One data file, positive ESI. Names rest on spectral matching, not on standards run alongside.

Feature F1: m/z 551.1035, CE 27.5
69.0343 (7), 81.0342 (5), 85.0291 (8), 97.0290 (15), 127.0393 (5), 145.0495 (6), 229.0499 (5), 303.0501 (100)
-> Neutral formula C24H22O15 ([M+H]+); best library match Quercetin 3-O-malonylglucoside, SMILES O=C(O)CC(=O)OCC1OC(Oc2c(-c3ccc(O)c(O)c3)oc3cc(O)cc(O)c3c2=O)C(O)C(O)C1O. Regioisomers cannot be ruled out by MS2.
Annotated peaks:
  303.0501 C15H11O7+
  229.0499 C13H9O4+
  145.0495 C6H9O4+
  127.0393 C6H7O3+
  97.0290 C5H5O2+
  85.0291 C4H5O2+
  81.0342 C5H5O+
  69.0343 C4H5O+

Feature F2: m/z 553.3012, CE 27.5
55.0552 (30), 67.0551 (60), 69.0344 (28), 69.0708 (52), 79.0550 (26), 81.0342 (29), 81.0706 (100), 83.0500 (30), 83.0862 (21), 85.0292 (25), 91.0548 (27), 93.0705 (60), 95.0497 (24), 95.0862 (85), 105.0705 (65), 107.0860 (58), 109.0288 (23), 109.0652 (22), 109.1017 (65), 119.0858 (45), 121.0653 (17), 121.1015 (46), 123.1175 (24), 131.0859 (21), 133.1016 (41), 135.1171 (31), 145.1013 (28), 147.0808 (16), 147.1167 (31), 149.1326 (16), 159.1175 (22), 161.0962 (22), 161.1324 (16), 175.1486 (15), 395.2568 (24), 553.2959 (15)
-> Ion formula C29H45O10+; adduct and structure open. (p = 0.94).
Annotated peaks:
  553.2959 C29H45O10+ (precursor)
  175.1486 C13H19+
  161.1324 C12H17+
  161.0962 C11H13O+
  159.1175 C12H15+
  149.1326 C11H17+
  147.1167 C11H15+
  147.0808 C10H11O+
  145.1013 C11H13+
  135.1171 C10H15+
  133.1016 C10H13+
  131.0859 C10H11+
  123.1175 C9H15+
  121.1015 C9H13+
  121.0653 C8H9O+
  119.0858 C9H11+
  109.1017 C8H13+
  109.0652 C7H9O+
  109.0288 C6H5O2+
  107.0860 C8H11+
  105.0705 C8H9+
  95.0862 C7H11+
  95.0497 C6H7O+
  93.0705 C7H9+
  91.0548 C7H7+
  85.0292 C4H5O2+
  83.0862 C6H11+
  83.0500 C5H7O+
  81.0706 C6H9+
  81.0342 C5H5O+
  79.0550 C6H7+
  69.0708 C5H9+
  69.0344 C4H5O+
  67.0551 C5H7+
  55.0552 C4H7+

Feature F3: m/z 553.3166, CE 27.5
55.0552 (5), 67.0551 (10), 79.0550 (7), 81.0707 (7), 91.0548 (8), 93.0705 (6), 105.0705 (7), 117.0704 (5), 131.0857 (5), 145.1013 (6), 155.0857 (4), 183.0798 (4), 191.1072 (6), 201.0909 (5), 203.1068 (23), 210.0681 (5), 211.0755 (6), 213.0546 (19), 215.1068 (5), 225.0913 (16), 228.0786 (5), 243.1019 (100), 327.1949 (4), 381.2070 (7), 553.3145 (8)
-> Ion formula probably C33H45O7+. (p = 0.83).
Annotated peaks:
  553.3145 C33H45O7+ (precursor)
  381.2070 C24H29O4+
  243.1019 C15H15O3+
  225.0913 C15H13O2+
  215.1068 C14H15O2+
  213.0546 C13H9O3+
  211.0755 C14H11O2+
  203.1068 C13H15O2+
  201.0909 C13H13O2+
  191.1072 C12H15O2+
  183.0798 C13H11O+
  155.0857 C12H11+
  145.1013 C11H13+
  131.0857 C10H11+
  117.0704 C9H9+
  105.0705 C8H9+
  93.0705 C7H9+
  91.0548 C7H7+
  81.0707 C6H9+
  79.0550 C6H7+
  67.0551 C5H7+
  55.0552 C4H7+

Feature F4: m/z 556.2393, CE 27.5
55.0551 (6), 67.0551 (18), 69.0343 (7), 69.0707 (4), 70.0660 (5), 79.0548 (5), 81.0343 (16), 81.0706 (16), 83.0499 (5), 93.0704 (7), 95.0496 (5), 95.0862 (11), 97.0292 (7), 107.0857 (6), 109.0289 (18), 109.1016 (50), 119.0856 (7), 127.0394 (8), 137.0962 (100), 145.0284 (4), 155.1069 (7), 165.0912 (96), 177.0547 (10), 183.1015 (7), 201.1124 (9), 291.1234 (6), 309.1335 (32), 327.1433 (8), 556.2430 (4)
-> C26H38NO12+; most likely C26H34O12 as [M+NH4]+. No structure assigned. (p = 1.00).
Annotated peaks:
  556.2430 C26H38NO12+ (precursor)
  309.1335 C16H21O6+
  291.1234 C16H19O5+
  201.1124 C10H17O4+
  183.1015 C10H15O3+
  177.0547 C10H9O3+
  165.0912 C10H13O2+
  155.1069 C9H15O2+
  145.0284 C9H5O2+
  137.0962 C9H13O+
  127.0394 C6H7O3+
  119.0856 C9H11+
  109.1016 C8H13+
  109.0289 C6H5O2+
  107.0857 C8H11+
  97.0292 C5H5O2+
  95.0862 C7H11+
  95.0496 C6H7O+
  93.0704 C7H9+
  83.0499 C5H7O+
  81.0706 C6H9+
  81.0343 C5H5O+
  79.0548 C6H7+
  69.0707 C5H9+
  69.0343 C4H5O+
  67.0551 C5H7+
  55.0551 C4H7+

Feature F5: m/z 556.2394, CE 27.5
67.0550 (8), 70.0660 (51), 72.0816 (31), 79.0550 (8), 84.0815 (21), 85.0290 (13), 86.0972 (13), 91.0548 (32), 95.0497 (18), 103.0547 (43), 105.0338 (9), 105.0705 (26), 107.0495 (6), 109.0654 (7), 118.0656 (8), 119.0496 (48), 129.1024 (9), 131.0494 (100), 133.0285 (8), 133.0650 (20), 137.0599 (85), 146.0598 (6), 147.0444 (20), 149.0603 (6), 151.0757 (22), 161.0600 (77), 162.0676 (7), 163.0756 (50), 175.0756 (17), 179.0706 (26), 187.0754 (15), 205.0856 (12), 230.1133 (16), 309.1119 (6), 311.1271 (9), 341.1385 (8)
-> Ion formula C26H38NO12+; adduct and structure open. (p = 1.00).
Annotated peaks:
  205.0856 C12H13O3+
  187.0754 C12H11O2+
  179.0706 C10H11O3+
  175.0756 C11H11O2+
  163.0756 C10H11O2+
  161.0600 C10H9O2+
  151.0757 C9H11O2+
  149.0603 C9H9O2+
  147.0444 C9H7O2+
  137.0599 C8H9O2+
  133.0650 C9H9O+
  133.0285 C8H5O2+
  131.0494 C9H7O+
  119.0496 C8H7O+
  109.0654 C7H9O+
  107.0495 C7H7O+
  105.0705 C8H9+
  105.0338 C7H5O+
  103.0547 C8H7+
  95.0497 C6H7O+
  91.0548 C7H7+
  85.0290 C4H5O2+
  79.0550 C6H7+
  67.0550 C5H7+

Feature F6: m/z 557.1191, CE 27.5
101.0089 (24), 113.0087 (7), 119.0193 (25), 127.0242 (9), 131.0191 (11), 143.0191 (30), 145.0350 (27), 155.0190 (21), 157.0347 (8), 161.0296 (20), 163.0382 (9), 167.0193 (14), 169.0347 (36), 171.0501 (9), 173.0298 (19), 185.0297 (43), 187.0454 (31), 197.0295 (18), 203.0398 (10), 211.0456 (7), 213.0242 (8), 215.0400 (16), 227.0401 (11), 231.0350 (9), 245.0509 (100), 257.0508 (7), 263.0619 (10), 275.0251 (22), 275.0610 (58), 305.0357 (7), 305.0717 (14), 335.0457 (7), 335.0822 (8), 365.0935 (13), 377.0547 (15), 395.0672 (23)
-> No annotation.

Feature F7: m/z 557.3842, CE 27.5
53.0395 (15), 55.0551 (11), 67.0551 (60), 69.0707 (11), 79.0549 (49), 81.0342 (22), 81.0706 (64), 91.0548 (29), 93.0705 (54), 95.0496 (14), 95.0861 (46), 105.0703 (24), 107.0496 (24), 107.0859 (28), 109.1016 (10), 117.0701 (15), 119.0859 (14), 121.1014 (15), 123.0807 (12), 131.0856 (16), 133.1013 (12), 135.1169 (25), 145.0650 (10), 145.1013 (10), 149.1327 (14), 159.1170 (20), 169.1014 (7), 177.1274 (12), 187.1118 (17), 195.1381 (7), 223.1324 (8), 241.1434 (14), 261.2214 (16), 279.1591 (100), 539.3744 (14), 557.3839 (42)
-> Ion formula C34H53O6+; adduct and structure open. (p = 0.97).
Annotated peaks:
  557.3839 C34H53O6+ (precursor)
  539.3744 C34H51O5+ (loss of H2O)
  279.1591 C16H23O4+
  261.2214 C18H29O+
  241.1434 C13H21O4+
  223.1324 C13H19O3+
  195.1381 C12H19O2+
  187.1118 C13H15O+
  177.1274 C12H17O+
  169.1014 C13H13+
  159.1170 C12H15+
  149.1327 C11H17+
  145.1013 C11H13+
  145.0650 C10H9O+
  135.1169 C10H15+
  133.1013 C10H13+
  131.0856 C10H11+
  123.0807 C8H11O+
  121.1014 C9H13+
  119.0859 C9H11+
  117.0701 C9H9+
  109.1016 C8H13+
  107.0859 C8H11+
  107.0496 C7H7O+
  105.0703 C8H9+
  95.0861 C7H11+
  95.0496 C6H7O+
  93.0705 C7H9+
  91.0548 C7H7+
  81.0706 C6H9+
  81.0342 C5H5O+
  79.0549 C6H7+
  69.0707 C5H9+
  67.0551 C5H7+
  55.0551 C4H7+
  53.0395 C4H5+

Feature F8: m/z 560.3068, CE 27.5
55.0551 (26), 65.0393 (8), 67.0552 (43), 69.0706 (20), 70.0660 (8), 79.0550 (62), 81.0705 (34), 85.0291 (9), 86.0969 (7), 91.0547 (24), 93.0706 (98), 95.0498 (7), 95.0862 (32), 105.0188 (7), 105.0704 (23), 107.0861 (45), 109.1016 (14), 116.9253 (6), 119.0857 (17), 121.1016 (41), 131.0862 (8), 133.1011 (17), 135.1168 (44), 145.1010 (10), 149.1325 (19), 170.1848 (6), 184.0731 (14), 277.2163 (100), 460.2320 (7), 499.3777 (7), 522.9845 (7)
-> C27H46NO11+; most likely C27H42O11 as [M+NH4]+. No structure assigned. (p = 0.97).
Annotated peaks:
  277.2163 C18H29O2+
  184.0731 C9H12O4+•
  149.1325 C11H17+
  145.1010 C11H13+
  135.1168 C10H15+
  133.1011 C10H13+
  131.0862 C10H11+
  121.1016 C9H13+
  119.0857 C9H11+
  109.1016 C8H13+
  107.0861 C8H11+
  105.0704 C8H9+
  105.0188 C3H5O4+
  95.0862 C7H11+
  95.0498 C6H7O+
  93.0706 C7H9+
  91.0547 C7H7+
  85.0291 C4H5O2+
  81.0705 C6H9+
  79.0550 C6H7+
  69.0706 C5H9+
  67.0552 C5H7+
  65.0393 C5H5+
  55.0551 C4H7+

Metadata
Species named by the depositors: Ficus carica
Instrument: Q Exactive
Data set: Reference metabolome of Ficus carica, several tissues, redundant spectra removed
